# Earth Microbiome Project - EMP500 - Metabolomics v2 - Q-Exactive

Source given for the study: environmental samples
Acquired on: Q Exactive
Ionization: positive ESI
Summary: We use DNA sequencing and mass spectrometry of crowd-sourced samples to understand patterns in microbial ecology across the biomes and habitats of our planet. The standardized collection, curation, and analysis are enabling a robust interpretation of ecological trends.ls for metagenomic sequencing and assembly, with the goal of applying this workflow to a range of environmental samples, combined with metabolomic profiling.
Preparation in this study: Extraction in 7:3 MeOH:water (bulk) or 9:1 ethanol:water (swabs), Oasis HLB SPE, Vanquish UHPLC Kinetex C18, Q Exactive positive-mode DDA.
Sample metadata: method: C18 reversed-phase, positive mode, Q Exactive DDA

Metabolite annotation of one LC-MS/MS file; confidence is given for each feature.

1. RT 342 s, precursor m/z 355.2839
strong (>30%): 355.285 [C21H39O4+ precursor] 121.101 109.101 [C8H13+] 97.101 [C7H13+] 95.086 [C7H11+] 83.086 [C6H11+] 81.070 [C6H9+] 69.070 [C5H9+] 67.055 [C5H7+] 55.055 [C4H7+]
medium (5-30%): 337.274 [C21H37O3+] 149.132 [C11H17+] 135.117 123.117 111.117 [C8H15+] 107.086 [C8H11+] 93.070 [C7H9+] 57.034 [C3H5O+]
The ion is C21H39O4+. Likely class: Fatty Acyls. Estimated probability 1.00.

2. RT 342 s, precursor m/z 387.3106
strong (>30%): 123.117 111.117 [C8H15+] 109.101 [C8H13+] 97.101 [C7H13+] 95.086 [C7H11+] 93.055 [C3H9O3+] 83.086 [C6H11+] 81.070 [C6H9+] 75.044 [C3H7O2+] 69.070 [C5H9+] 67.055 [C5H7+] 57.034 [C3H5O+] 55.055 [C4H7+]
medium (5-30%): 337.274 [C21H37O3+] 137.133 [C10H17+] 121.101 93.070 [C7H9+] 57.070 [C4H9+]
Likely formula C22H42O5 ([M+H]+, ion C22H43O5+). Estimated probability 0.85.

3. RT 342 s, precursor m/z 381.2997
strong (>30%): 307.263 289.252 [C20H33O+] 121.101 109.101 [C8H13+] 95.086 [C7H11+] 83.086 [C6H11+] 81.070 [C6H9+] 67.055 [C5H7+]
medium (5-30%): 381.301 [C23H41O4+ precursor] 135.117 133.101 123.117 107.086 [C8H11+] 97.101 [C7H13+] 93.070 [C7H9+] 79.054 [C6H7+] 69.070 [C5H9+] 55.055 [C4H7+]
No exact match. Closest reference: MG 18:3 ([M+H]+ 353.2686), shifted by +28.0313 (+C2H4). That gives C23H40O4 ([M+H]+). Most simply C2H4 more (chain two carbons longer, or two methyls), position undetermined. Treat the relationship as a lead only.

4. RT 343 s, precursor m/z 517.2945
strong (>30%): 309.112 [C19H17O4+] 107.086 [C8H11+] 105.034 [C7H5O+] 93.070 [C7H9+]
medium (5-30%): 517.292 [C33H41O5+ precursor] 499.285 [C33H39O4+] 365.175 [C23H25O4+] 255.065 [C15H11O4+] 249.075 [C13H13O5+] 231.065 [C13H11O4+] 146.982 135.117 95.086 [C7H11+] 95.049 [C6H7O+] 91.054 [C7H7+] 81.070 [C6H9+] 79.054 [C6H7+] 69.070 [C5H9+]
The ion is C33H41O5+. Estimated probability 0.93.

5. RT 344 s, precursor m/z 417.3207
strong (>30%): 381.300 307.263 [C20H35O2+] 289.252 109.101 [C8H13+] 95.086 [C7H11+] 81.070 [C6H9+]
medium (5-30%): 325.273 [C20H37O3+] 145.101 135.117 123.117 121.101 107.085 [C8H11+] 97.101 [C7H13+] 93.070 [C7H9+] 83.086 [C6H11+] 69.070 [C5H9+] 67.055 [C5H7+] 55.055 [C4H7+]
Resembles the [M+H]+ spectrum of MG 16:1 (m/z 329.2686); the precursor differs by +C4H8O2. Formula C23H44O6, [M+H]+. Treat the relationship as a lead only.

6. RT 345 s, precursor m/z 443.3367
strong (>30%): 337.310 [C22H41O2+] 135.117 121.101 109.101 [C8H13+] 95.086 [C7H11+] 93.070 [C7H9+] 83.086 [C6H11+] 81.070 [C6H9+] 69.070 [C5H9+] 67.055 [C5H7+]
medium (5-30%): 319.300 [C22H39O+] 149.132 [C11H17+] 123.117 107.086 [C8H11+] 99.080 [C6H11O+] 97.101 [C7H13+] 79.054 [C6H7+] 71.086 [C5H11+]
Best formula C25H46O6 as [M+H]+; not identified further.

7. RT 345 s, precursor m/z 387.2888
strong (>30%): 337.273 123.080 [C8H11O+] 111.080 [C7H11O+] 109.101 [C8H13+] 97.101 [C7H13+] 95.086 [C7H11+] 83.086 [C6H11+] 81.070 [C6H9+] 69.070 [C5H9+] 67.055 [C5H7+]
medium (5-30%): 355.284 149.132 [C11H17+] 135.117 123.117 121.101 111.117 [C8H15+] 107.085 [C8H11+] 55.055 [C4H7+]
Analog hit: MG 16:1 | [M+H-H2O]+ | delta +76.0313 | +C6H4. That gives C25H39O3+. The link is tentative.

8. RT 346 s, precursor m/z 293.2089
strong (>30%): 293.208 [C16H30NaO3+ precursor] 109.101 [C8H13+] 95.086 [C7H11+] 81.070 [C6H9+] 67.055 [C5H7+]
medium (5-30%): 173.132 [C13H17+] 149.133 [C11H17+] 147.117 [C11H15+] 137.132 [C10H17+] 135.117 123.117 121.101 119.086 [C9H11+] 107.086 [C8H11+] 93.070 [C7H9+] 83.086 [C6H11+] 79.054 [C6H7+] 69.070 [C5H9+]
Ion C16H30NaO3+; neutral C16H30O3, RDBE 2; structure open.

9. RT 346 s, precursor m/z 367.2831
strong (>30%): 367.283 [C22H39O4+ precursor] 121.101 109.101 [C8H13+] 95.086 [C7H11+] 81.070 [C6H9+] 67.055 [C5H7+]
medium (5-30%): 321.279 321.240 149.133 [C11H17+] 135.117 123.117 111.080 [C7H11O+] 107.085 [C8H11+] 97.101 [C7H13+] 93.070 [C7H9+] 83.086 [C6H11+] 69.070 [C5H9+] 55.055 [C4H7+]
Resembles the [M+H]+ spectrum of FA 18:2;O (m/z 297.2424); the precursor differs by +C4H6O. Formula C22H38O4, [M+H]+. The link is tentative.

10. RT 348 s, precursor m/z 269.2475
strong (>30%): 269.248 [C17H33O2+ precursor] 109.101 [C8H13+] 99.080 [C6H11O+] 95.086 [C7H11+] 85.065 [C5H9O+] 83.086 [C6H11+] 81.070 [C6H9+] 71.086 [C5H11+] 69.070 [C5H9+] 67.055 [C5H7+] 57.070 [C4H9+]
medium (5-30%): 149.133 135.117 121.101 107.086 [C8H11+] 97.101 [C7H13+] 93.070 [C7H9+] 55.055 [C4H7+]
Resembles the [M+H]+ spectrum of FA 18:1 (m/z 283.2632); the precursor differs by -CH2. Formula C17H32O2, [M+H]+. Most simply one CH2 fewer (demethylated form or lower homolog), position undetermined. The formula is firmer than the structure.

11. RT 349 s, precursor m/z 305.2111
strong (>30%): 305.210 [C19H29O3+ precursor] 273.185 161.132 [C12H17+] 149.132 [C11H17+] 147.117 [C11H15+] 145.101 [C11H13+] 135.117 133.101 121.101 119.086 [C9H11+] 109.101 [C8H13+] 107.085 [C8H11+] 95.086 [C7H11+] 93.070 [C7H9+] 81.070 [C6H9+] 79.054 [C6H7+] 67.055 [C5H7+]
medium (5-30%): 105.070 [C8H9+]
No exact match. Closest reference: FA 18:3;O ([M+H-H2O]+ 277.2162), shifted by +27.9949 (+CO). Ion formula C19H29O3+. The scaffold is a hypothesis.

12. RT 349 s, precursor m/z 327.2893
strong (>30%): 271.133 123.117 109.101 [C8H13+] 97.101 [C7H13+] 95.086 [C7H11+] 85.101 [C6H13+] 83.086 [C6H11+] 81.070 [C6H9+] 69.070 [C5H9+] 67.055 [C5H7+] 57.070 [C4H9+]
medium (5-30%): 267.268 137.133 [C10H17+] 127.112 [C8H15O+] 113.096 [C7H13O+] 111.117 [C8H15+] 71.086 [C5H11+] 55.055 [C4H7+]
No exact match. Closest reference: MG 16:1 ([M+H-H2O]+ 311.2581), shifted by +16.0313 (+CH4). Ion formula C20H39O3+. The link is tentative.

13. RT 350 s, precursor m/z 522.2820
strong (>30%): 337.274 [C21H37O3+]
medium (5-30%): 109.101 [C8H13+] 95.086 [C7H11+] 93.070 [C7H9+] 88.039 [C3H6NO2+] 83.086 [C6H11+] 81.070 [C6H9+] 69.070 [C5H9+] 67.055 [C5H7+] 57.034 [C3H5O+] 55.055 [C4H7+]
weak (<5%): 350.270 [C21H36NO3+] 135.117 133.101 123.117 121.101 107.086 [C8H11+] 97.102 [C7H13+]
The ion is C24H45NO9P+. Likely class: Glycerophospholipids. Estimated probability 0.99.

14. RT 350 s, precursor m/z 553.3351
strong (>30%): 553.334 [C28H50NaO9+ precursor] 423.272 [C22H40NaO6+] 295.151 [C14H24NaO5+] 281.172 [C14H26NaO4+]
medium (5-30%): 327.123
weak (<5%): 309.112 255.065 253.104 217.085 195.029 184.073 171.063 165.088 [C8H14NaO2+] 153.127 [C10H17O+] 153.052 [C6H10NaO3+] 135.117 105.034 [C7H5O+] 71.049
Likely formula C28H50O9 ([M+Na]+, ion C28H50NaO9+). Estimated probability 0.98.

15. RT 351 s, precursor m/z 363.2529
strong (>30%): 363.252 [C22H35O4+ precursor] 345.242 [C22H33O3+] 125.096 [C8H13O+] 95.086 [C7H11+] 81.070 [C6H9+]
medium (5-30%): 327.232 [C22H31O2+] 317.248 [C21H33O2+] 193.159 [C13H21O+] 189.112 [C9H17O4+] 135.081 [C9H11O+] 121.101 109.101 [C8H13+] 107.086 [C8H11+] 97.101 [C7H13+] 93.070 [C7H9+] 83.086 [C6H11+] 67.055 [C5H7+] 55.055 [C4H7+]
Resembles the [M+H-2H2O]+ spectrum of FA 18:2;O3 (m/z 293.2111); the precursor differs by +C4H6O. Ion formula C22H35O4+. The scaffold is a hypothesis.

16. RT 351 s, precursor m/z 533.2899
strong (>30%): 309.112 [C19H17O4+] 271.133 [C17H19O3+] 105.034 [C7H5O+] 95.086 [C7H11+] 81.070 [C6H9+]
medium (5-30%): 431.222 [C28H31O4+] 379.154 [C23H23O5+] 255.065 [C15H11O4+] 231.065 [C13H11O4+] 163.112 [C11H15O+] 147.117 [C11H15+] 135.117 133.101 121.101 109.101 [C8H13+] 107.086 [C8H11+] 93.070 [C7H9+] 69.070 [C5H9+]
The ion is C33H41O6+. Estimated probability 0.99.

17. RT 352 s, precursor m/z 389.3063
strong (>30%): 389.304 [C25H41O3+ precursor] 371.294 [C25H39O2+] 159.117 [C12H15+] 147.117 [C11H15+] 145.101 [C11H13+] 135.117 133.101 131.085 [C10H11+] 121.101 119.086 [C9H11+] 109.101 [C8H13+] 107.086 [C8H11+] 95.086 [C7H11+] 93.070 [C7H9+] 81.070 [C6H9+] 67.055 [C5H7+]
medium (5-30%): 149.133 [C11H17+] 123.117
The ion is C25H41O3+. Estimated probability 1.00.

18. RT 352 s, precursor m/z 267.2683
strong (>30%): 109.101 [C8H13+] 95.086 [C7H11+] 81.070 [C6H9+] 71.086 [C5H11+] 67.055 [C5H7+] 57.070 [C4H9+]
medium (5-30%): 267.268 [C18H35O+ precursor] 249.258 [C18H33+] 141.127 [C9H17O+] 137.132 [C10H17+] 127.112 [C8H15O+] 123.117 111.117 [C8H15+] 97.101 [C7H13+] 83.086 [C6H11+] 69.070 [C5H9+] 55.055 [C4H7+]
weak (<5%): 151.148 [C11H19+]
The ion is C18H35O+. Likely class: Fatty Acyls. Estimated probability 1.00. Co-elutes with 12, which gives this ion as a fragment: possibly formed in the source.

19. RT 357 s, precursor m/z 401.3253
strong (>30%): 123.117 111.117 [C8H15+] 109.101 [C8H13+] 97.101 [C7H13+] 95.086 [C7H11+] 83.086 [C6H11+] 81.070 [C6H9+] 69.070 [C5H9+] 67.055 [C5H7+]
medium (5-30%): 163.148 [C12H19+] 151.148 [C11H19+] 137.132 [C10H17+] 125.133 [C9H17+] 121.101 71.086 [C5H11+] 61.029 [C2H5O2+] 57.070 [C4H9+] 55.055 [C4H7+]
Likely formula C23H44O5 ([M+H]+, ion C23H45O5+). Estimated probability 0.94.

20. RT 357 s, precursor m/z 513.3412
strong (>30%): 255.159 [C14H23O4+] 143.107 [C8H15O2+] 125.096 [C8H13O+] 113.060 [C6H9O2+] 71.049 [C4H7O+]
medium (5-30%): 97.101 [C7H13+] 95.049 [C6H7O+] 73.029 [C3H5O2+] 67.055 [C5H7+] 55.018 [C3H3O+]
weak (<5%): 223.169 187.148 163.148 131.070 107.086 81.070 79.054 55.055 [C4H7+]
The ion is C28H49O8+. Estimated probability 0.97.
